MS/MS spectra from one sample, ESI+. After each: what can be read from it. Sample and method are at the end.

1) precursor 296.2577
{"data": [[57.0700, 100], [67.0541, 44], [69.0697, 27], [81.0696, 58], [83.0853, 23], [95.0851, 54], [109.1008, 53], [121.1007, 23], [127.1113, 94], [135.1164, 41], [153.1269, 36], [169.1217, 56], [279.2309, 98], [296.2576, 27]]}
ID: The ion is C18H34NO2+. Estimated probability 0.99. Observed at 640 s.
Fragment ions: 296.2576: precursor; 279.2309: C18H31O2+ loss of NH3; 169.1217: C10H17O2+; 153.1269: C10H17O+; 135.1164: C10H15+; 127.1113: C8H15O+; 121.1007: C9H13+; 109.1008: C8H13+; 95.0851: C7H11+; 83.0853: C6H11+; 81.0696: C6H9+; 69.0697: C5H9+; 67.0541: C5H7+; 57.0700: C4H9+

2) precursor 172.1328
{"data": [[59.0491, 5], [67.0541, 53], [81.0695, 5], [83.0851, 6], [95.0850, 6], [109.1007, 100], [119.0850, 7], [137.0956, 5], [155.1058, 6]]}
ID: The ion is C9H18NO2+. Estimated probability 1.00. Observed at 641 s.
Fragment ions: 155.1058: C9H15O2+ loss of NH3; 137.0956: C9H13O+ loss of H2O + NH3; 119.0850: C9H11+ loss of 2 H2O + NH3; 109.1007: C8H13+ loss of CH5NO2; 95.0850: C7H11+ loss of C2H7NO2; 83.0851: C6H11+ loss of C3H7NO2; 81.0695: C6H9+ loss of C3H9NO2; 67.0541: C5H7+; 59.0491: C3H7O+

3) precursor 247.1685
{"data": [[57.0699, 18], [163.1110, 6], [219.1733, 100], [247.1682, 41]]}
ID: The ion is C16H23O2+. Estimated probability 0.99. Observed at 644 s.
Candidates for C16H22O2 [M+H]+, with the chance of each: CC(C)(C)c1cc(C=O)c(C(C)(C)C)cc1C=O (in silico) (0.11); other (0.89)
Fragment ions: 247.1682: precursor; 219.1733: C15H23O+ loss of CO; 163.1110: C11H15O+ loss of C5H8O; 57.0699: C4H9+

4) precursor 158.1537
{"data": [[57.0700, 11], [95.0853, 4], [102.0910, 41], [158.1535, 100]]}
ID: Likely formula C9H19NO ([M+H]+, ion C9H20NO+). Estimated probability 0.96. Observed at 649 s.
Fragment ions: 158.1535: precursor; 102.0910: C5H12NO+ loss of C4H8; 95.0853: C7H11+ loss of C2H9NO; 57.0700: C4H9+

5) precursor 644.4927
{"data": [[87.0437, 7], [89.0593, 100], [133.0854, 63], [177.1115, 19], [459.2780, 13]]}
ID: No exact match. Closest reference: Polidocanol, CCCCCCCCCCCCOCCOCCOCCOCCOCCOCCOCCOCCOCCO ([M+NH4]+ 600.4681), shifted by +44.0262 (+C2H4O). Ion C32H70NO11+, neutral C32H66O11. The formula is firmer than the structure. Observed at 658 s.
Fragment ions: 459.2780: C20H43O11+; 177.1115: C8H17O4+; 133.0854: C6H13O3+; 89.0593: C4H9O2+; 87.0437: C4H7O2+

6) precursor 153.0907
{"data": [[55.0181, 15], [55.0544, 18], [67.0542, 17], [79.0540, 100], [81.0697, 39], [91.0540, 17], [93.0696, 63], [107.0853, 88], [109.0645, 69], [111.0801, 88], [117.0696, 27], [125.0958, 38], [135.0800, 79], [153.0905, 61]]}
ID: The ion is C9H13O2+. Estimated probability 1.00. Observed at 664 s.
Fragment ions: 153.0905: precursor; 135.0800: C9H11O+ loss of H2O; 125.0958: C8H13O+ loss of CO; 117.0696: C9H9+ loss of 2 H2O; 111.0801: C7H11O+ loss of C2H2O; 109.0645: C7H9O+ loss of C2H4O; 107.0853: C8H11+ loss of CH2O2; 93.0696: C7H9+ loss of C2H4O2; 91.0540: C7H7+ loss of C2H6O2; 81.0697: C6H9+ loss of C3H4O2; 79.0540: C6H7+ loss of C3H6O2; 67.0542: C5H7+ loss of C4H6O2; 55.0544: C4H7+ loss of C5H6O2; 55.0181: C3H3O+ loss of C6H10O

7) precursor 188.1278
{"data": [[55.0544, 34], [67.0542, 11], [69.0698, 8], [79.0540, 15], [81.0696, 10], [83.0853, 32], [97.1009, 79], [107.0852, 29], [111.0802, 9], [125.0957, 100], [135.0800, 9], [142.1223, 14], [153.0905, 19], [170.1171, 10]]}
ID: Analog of Azelaic acid (O=C(O)CCCCCCCC(=O)O); mass difference -0.9840, +HN -O. Ion C9H18NO3+, neutral C9H17NO3. Reads as O replaced by NH (such as acid to amide). Treat the relationship as a lead only. Observed at 665 s.
Fragment ions: 170.1171: C9H16NO2+ loss of H2O; 153.0905: C9H13O2+ loss of H2O + NH3; 142.1223: C8H16NO+ loss of CH2O2; 135.0800: C9H11O+ loss of 2 H2O + NH3; 125.0957: C8H13O+ loss of CH5NO2; 111.0802: C7H11O+ loss of C2H7NO2; 107.0852: C8H11+ loss of CH7NO3; 97.1009: C7H13+ loss of C2H5NO3; 83.0853: C6H11+; 81.0696: C6H9+; 79.0540: C6H7+; 69.0698: C5H9+; 67.0542: C5H7+; 55.0544: C4H7+

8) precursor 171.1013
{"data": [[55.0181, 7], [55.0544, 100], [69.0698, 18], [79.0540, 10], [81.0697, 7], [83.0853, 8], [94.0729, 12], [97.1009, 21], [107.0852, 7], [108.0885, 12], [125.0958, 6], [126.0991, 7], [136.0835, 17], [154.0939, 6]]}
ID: The ion is C9H15O3+. Estimated probability 1.00. Observed at 671 s.
Fragment ions: 125.0958: C8H13O+ loss of CH2O2; 107.0852: C8H11+ loss of CH2O2 + H2O; 97.1009: C7H13+ loss of C2H2O3; 83.0853: C6H11+ loss of C3H4O3; 81.0697: C6H9+ loss of C3H6O3; 79.0540: C6H7+ loss of C3H8O3; 69.0698: C5H9+; 55.0544: C4H7+; 55.0181: C3H3O+

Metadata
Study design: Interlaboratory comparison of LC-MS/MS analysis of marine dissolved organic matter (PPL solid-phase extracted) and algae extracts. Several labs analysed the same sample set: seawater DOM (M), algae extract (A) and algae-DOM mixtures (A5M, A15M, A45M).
Method: laboratory 16
Run type: pooled QC
Study: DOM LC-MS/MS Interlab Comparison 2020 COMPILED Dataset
